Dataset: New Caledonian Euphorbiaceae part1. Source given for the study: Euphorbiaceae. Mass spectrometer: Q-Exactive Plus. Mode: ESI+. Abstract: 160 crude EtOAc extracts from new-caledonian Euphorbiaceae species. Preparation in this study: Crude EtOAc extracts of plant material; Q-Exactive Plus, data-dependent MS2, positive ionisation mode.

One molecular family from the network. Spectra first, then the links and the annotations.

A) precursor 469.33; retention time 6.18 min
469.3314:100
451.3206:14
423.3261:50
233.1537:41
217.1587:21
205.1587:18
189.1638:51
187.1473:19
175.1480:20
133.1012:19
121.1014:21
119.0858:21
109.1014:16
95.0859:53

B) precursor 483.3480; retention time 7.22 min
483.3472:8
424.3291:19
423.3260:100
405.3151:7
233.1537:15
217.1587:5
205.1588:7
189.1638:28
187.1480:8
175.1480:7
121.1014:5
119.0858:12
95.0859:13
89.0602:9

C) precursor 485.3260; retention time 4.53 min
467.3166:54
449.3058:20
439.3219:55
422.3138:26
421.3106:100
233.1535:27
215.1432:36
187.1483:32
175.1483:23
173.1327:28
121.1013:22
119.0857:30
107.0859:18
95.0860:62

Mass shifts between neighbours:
B = A +CH2 (14.0180)
C = A +O (15.9961)

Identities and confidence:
B: [M+H]+ of C31H46O4; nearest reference COC(=O)C1(C)CCC2(C)CCC3(C)C(=CC(=O)C4C5(C)CCC(=O)C(C)(C)C5CCC43C)C2C1, or a close isomer. Could also be COC(=O)C1(C)CCC2(C)CCC3(C)C(=C2C1)CC(=O)C1C2(C)CCC(=O)C(C)(C)C2CCC13C. Class: Lipids and lipid-like molecules > Prenol lipids.
A: Fragment formulas: 423.3261 C29H43O2+, 233.1537 C15H21O2+, 189.1638 C14H21+, 95.0859 C7H11+. Level 3: C30H44O4 | [M+H]+ | CC1(C(=O)O)CCC2(C)CCC3(C)C(=C2C1)CC(=O)C1C2(C)CCC(=O)C(C)(C)C2CCC13C or isomer
C: Main product ions: 467.3166 C30H43O4+, 439.3219 C29H43O3+, 421.3106 C29H41O2+, 187.1483 C14H19+, 119.0857 C9H11+, 95.0860 C7H11+. [M+H]+ of C30H44O5; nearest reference C=C(C)C1CCC2(C(=O)O)CCC3(C(=O)O)C(CCC4C5(C)CCC(=O)C(C)(C)C5CCC43C)C12, or a close isomer. (Prenol lipids)
